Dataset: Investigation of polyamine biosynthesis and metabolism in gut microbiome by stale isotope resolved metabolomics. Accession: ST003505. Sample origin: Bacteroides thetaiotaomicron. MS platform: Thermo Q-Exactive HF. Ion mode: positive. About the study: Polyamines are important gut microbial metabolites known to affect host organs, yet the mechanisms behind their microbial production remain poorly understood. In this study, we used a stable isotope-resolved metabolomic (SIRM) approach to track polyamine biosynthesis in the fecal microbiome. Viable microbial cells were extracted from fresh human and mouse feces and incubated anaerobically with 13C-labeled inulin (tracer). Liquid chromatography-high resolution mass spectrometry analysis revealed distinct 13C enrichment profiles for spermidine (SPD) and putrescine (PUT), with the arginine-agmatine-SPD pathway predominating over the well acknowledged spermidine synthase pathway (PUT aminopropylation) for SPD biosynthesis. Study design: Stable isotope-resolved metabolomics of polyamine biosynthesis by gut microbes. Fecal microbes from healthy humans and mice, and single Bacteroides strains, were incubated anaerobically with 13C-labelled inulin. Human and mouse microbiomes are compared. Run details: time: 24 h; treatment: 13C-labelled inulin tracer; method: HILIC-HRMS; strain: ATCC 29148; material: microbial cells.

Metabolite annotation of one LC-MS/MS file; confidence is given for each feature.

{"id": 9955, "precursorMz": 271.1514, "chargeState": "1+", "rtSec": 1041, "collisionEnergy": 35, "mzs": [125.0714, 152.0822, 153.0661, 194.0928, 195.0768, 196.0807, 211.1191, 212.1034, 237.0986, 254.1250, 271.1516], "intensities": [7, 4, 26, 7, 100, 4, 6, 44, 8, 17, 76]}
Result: C10H19N6O3+; most likely C10H18N6O3 as [M+H]+. No structure assigned.
Possible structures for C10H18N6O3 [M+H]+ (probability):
N=C(N)NCCCC1NC(=O)C(CC(N)=O)NC1=O (in silico) (0.13)
other (0.87)
Peaks:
125.0714 C6H9N2O+ (loss of C4H10N4O2)
153.0661 C7H9N2O2+ (loss of C3H10N4O)
194.0928 C9H12N3O2+ (loss of CH7N3O)
211.1191 C9H15N4O2+ (loss of CH4N2O)
212.1034 C9H14N3O3+ (loss of CH5N3)
254.1250 C10H16N5O3+ (loss of NH3)
271.1516 C10H19N6O3+ precursor

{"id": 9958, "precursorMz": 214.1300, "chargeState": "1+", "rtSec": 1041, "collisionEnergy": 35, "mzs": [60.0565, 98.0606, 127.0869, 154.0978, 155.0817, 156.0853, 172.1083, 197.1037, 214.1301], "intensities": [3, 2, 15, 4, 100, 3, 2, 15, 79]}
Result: C8H16N5O2+; most likely C8H15N5O2 as [M+H]+. No structure assigned. Class: Carboxylic acids and derivatives.
Possible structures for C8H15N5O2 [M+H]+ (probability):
2-[3-[(2S)-3,6-dioxopiperazin-2-yl]propyl]guanidine, NC(N)=NCCCC1NC(=O)CNC1=O (0.46)
other (0.54)
Peaks:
127.0869 C6H11N2O+ (loss of C2H5N3O)
154.0978 C7H12N3O+ (loss of CH4N2O)
155.0817 C7H11N2O2+ (loss of CH5N3)
197.1037 C8H13N4O2+ (loss of NH3)
214.1301 C8H16N5O2+ precursor

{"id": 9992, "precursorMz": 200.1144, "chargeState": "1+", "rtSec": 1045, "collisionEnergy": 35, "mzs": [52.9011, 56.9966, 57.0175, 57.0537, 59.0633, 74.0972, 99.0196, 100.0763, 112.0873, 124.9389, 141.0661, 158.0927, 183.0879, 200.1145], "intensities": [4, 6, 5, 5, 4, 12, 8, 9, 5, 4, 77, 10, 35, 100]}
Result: C7H14N5O2+; most likely C7H13N5O2 as [M+H]+. No structure assigned.
Possible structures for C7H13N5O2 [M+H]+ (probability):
2-[3-(2,5-dioxoimidazolidin-4-yl)propyl]guanidine, NC(N)=NCCCC1NC(=O)NC1=O (0.34)
2-[(1S)-1-(2,5-dioxoimidazolidin-4-yl)propyl]guanidine, CCC(N=C(N)N)C1NC(=O)NC1=O (0.08)
other (0.58)
Peaks:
56.9966 C2HO2+ (loss of C5H13N5)
74.0972 C4H12N+ (loss of C3H2N4O2)
99.0196 C3H3N2O2+ (loss of C4H11N3)
100.0763 C5H10NO+ (loss of C2H4N4O)
112.0873 C5H10N3+ (loss of C2H4N2O2)
141.0661 C6H9N2O2+ (loss of CH5N3)
158.0927 C6H12N3O2+ (loss of CH2N2)
183.0879 C7H11N4O2+ (loss of NH3)
200.1145 C7H14N5O2+ precursor

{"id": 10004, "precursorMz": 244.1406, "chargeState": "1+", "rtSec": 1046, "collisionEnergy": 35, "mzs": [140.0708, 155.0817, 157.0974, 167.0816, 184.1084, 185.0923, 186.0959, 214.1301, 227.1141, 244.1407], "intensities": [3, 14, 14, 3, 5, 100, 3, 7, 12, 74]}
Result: C9H18N5O3+; most likely C9H17N5O3 as [M+H]+. No structure assigned.
Possible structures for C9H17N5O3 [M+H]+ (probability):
N=C(N)NCCCC1NC(=O)C(CO)NC1=O (in silico) (0.11)
other (0.89)
Peaks:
155.0817 C7H11N2O2+ (loss of C2H7N3O)
157.0974 C7H13N2O2+ (loss of C2H5N3O)
184.1084 C8H14N3O2+ (loss of CH4N2O)
185.0923 C8H13N2O3+ (loss of CH5N3)
214.1301 C8H16N5O2+ (loss of CH2O)
227.1141 C9H15N4O3+ (loss of NH3)
244.1407 C9H18N5O3+ precursor

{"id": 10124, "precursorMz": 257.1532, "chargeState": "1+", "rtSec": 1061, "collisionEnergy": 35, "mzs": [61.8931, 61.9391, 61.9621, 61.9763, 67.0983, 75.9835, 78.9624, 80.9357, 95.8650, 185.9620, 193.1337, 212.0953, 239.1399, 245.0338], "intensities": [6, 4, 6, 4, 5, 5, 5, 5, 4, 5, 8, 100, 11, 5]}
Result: Not annotated.

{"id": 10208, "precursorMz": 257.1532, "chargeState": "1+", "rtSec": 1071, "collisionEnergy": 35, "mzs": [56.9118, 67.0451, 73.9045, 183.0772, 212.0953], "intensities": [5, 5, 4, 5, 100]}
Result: No confident match or formula.

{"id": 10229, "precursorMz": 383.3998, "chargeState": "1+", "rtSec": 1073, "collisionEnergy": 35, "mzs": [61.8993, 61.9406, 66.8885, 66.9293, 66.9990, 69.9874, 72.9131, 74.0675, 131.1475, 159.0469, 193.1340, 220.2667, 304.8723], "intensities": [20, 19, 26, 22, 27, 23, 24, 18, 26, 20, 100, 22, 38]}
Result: No annotation.

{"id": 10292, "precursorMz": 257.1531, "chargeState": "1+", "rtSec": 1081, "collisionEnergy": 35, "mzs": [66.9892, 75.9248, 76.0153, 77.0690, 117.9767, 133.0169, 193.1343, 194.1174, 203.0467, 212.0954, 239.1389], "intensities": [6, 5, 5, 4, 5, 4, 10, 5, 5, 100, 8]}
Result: Not annotated.

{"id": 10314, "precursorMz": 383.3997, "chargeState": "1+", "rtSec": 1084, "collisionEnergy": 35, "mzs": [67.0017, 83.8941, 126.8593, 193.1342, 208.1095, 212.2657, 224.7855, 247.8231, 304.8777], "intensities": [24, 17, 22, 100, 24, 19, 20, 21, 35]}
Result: Unassigned.

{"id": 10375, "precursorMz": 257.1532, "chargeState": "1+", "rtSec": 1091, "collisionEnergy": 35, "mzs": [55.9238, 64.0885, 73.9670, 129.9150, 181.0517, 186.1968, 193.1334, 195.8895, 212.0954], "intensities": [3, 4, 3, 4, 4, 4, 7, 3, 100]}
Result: No annotation.

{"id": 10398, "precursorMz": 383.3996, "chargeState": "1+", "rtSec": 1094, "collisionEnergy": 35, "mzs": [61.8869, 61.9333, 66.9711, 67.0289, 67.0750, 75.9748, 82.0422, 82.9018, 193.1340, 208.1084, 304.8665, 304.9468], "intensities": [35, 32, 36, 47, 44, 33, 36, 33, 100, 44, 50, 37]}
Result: No confident match or formula.

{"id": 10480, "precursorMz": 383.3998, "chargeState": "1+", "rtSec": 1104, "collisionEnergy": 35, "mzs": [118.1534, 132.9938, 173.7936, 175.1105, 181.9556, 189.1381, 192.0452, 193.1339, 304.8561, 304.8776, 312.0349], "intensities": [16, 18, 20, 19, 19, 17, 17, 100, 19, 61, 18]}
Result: Unassigned.

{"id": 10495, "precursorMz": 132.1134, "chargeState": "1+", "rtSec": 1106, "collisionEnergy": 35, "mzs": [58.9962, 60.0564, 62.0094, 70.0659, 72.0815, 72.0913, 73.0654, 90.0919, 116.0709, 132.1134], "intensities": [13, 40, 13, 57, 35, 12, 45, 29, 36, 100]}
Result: The ion is C5H14N3O+.
Possible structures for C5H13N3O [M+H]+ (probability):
4-Guanidino-1-butanol, N=C(N)NCCCCO (0.14)
other (0.86)
Peaks:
70.0659 C4H8N+ (loss of CH6N2O)
72.0815 C4H10N+ (loss of CH4N2O)
73.0654 C4H9O+ (loss of CH5N3)
90.0919 C4H12NO+ (loss of CH2N2)
132.1134 C5H14N3O+ precursor

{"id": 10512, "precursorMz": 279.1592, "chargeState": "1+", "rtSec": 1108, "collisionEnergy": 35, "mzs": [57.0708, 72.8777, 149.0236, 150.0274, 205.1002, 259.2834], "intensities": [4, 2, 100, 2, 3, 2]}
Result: C16H23O4+; most likely C16H22O4 as [M+H]+. No structure assigned.
Possible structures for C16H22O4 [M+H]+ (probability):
Dibutyl phthalate, CCCCOC(=O)c1ccccc1C(=O)OCCCC (0.30)
Diisobutyl phthalate, CC(C)COC(=O)c1ccccc1C(=O)OCC(C)C (0.11)
other (0.59)
Peaks:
149.0236 C8H5O3+ (loss of C8H18O)

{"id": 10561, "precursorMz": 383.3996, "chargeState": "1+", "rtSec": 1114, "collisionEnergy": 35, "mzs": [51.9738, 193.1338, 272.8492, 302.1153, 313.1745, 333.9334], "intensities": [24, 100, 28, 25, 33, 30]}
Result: No confident match or formula.

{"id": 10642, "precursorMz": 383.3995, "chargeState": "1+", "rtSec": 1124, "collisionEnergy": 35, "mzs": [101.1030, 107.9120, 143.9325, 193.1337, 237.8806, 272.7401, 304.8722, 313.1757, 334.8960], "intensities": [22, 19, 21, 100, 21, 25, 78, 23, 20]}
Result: Unknown.

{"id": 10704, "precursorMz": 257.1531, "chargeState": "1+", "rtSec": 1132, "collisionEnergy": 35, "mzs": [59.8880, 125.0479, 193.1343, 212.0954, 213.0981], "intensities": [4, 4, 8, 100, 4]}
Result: No annotation.

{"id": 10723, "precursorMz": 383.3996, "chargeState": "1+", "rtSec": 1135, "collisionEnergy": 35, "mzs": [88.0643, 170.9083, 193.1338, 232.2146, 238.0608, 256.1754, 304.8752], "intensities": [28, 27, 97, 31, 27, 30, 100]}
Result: Unknown.

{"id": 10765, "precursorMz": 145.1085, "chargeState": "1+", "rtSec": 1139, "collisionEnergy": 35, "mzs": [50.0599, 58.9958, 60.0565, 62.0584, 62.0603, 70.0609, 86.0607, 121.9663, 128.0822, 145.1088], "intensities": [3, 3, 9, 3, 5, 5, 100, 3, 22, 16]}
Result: C5H13N4O+; most likely C5H12N4O as [M+H]+. No structure assigned.
Possible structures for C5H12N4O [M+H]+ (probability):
4-guanidinobutanamide, NC(=O)CCCN=C(N)N (0.46)
other (0.54)
Peaks:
62.0603 C2H8NO+ (loss of C3H5N3)
86.0607 C4H8NO+ (loss of CH5N3)
128.0822 C5H10N3O+ (loss of NH3)
145.1088 C5H13N4O+ precursor

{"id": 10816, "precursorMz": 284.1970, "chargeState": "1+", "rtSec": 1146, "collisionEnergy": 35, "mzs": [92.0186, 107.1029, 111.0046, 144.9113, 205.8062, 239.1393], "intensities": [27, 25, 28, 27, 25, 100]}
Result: Not annotated.

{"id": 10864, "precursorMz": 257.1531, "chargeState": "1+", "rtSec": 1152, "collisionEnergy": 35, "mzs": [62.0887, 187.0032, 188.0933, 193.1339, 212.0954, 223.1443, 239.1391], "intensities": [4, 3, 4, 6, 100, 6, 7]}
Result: Unknown.

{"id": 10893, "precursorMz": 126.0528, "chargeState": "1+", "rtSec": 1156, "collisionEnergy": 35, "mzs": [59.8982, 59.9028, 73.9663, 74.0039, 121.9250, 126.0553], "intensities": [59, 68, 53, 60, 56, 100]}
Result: No annotation.

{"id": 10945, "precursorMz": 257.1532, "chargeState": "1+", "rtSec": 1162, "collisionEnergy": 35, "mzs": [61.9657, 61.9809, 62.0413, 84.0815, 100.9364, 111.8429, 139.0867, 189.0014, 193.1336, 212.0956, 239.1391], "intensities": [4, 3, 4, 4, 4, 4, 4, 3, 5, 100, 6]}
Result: Unassigned.

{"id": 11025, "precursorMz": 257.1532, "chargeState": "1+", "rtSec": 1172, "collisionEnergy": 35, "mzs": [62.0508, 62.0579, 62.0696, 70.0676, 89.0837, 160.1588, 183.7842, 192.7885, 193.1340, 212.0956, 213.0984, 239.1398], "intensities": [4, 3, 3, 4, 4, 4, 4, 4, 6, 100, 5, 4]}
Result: Unassigned.

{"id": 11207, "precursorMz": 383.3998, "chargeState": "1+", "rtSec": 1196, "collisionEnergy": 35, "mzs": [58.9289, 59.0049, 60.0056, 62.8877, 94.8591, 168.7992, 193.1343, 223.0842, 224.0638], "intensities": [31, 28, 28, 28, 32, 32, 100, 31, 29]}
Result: No annotation.

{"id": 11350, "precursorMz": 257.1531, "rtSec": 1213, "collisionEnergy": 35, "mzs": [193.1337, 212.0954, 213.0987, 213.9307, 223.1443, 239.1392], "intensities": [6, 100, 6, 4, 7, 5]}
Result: Unknown.

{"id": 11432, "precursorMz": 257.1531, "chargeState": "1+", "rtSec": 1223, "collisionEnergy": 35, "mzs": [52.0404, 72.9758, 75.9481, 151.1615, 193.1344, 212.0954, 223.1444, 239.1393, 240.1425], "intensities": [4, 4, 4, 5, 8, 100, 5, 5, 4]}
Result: Not annotated.

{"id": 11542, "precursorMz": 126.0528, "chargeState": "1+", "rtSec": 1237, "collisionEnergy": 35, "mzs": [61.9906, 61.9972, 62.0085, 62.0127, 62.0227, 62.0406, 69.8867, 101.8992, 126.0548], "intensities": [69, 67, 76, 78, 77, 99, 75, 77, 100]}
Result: Unassigned.

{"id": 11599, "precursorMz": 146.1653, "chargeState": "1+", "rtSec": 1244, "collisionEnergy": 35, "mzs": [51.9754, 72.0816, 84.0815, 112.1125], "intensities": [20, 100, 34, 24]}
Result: C7H20N3+; most likely C7H19N3 as [M+H]+. No structure assigned. Class: Organonitrogen compounds.
Possible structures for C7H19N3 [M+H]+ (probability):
spermidine, NCCCCNCCCN (0.30)
other (0.70)
Peaks:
72.0816 C4H10N+ (loss of C3H10N2)

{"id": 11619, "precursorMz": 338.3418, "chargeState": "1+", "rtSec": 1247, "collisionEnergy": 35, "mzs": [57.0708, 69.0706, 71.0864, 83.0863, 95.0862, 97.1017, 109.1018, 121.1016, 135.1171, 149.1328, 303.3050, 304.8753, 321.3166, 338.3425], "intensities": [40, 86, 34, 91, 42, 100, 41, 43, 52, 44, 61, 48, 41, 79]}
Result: Level 3: C22H43NO | [M+H]+ | FA 22:1 amide or isomer. Double-bond position and branching are not determined.
Peaks:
57.0708 C4H9+
69.0706 C5H9+
71.0864 C5H11+
83.0863 C6H11+
95.0862 C7H11+
97.1017 C7H13+
109.1018 C8H13+
121.1016 C9H13+
135.1171 C10H15+
149.1328 C11H17+ (loss of C11H27NO)
303.3050 C22H39+ (loss of H2O + NH3)
321.3166 C22H41O+ (loss of NH3)
338.3425 C22H44NO+ precursor
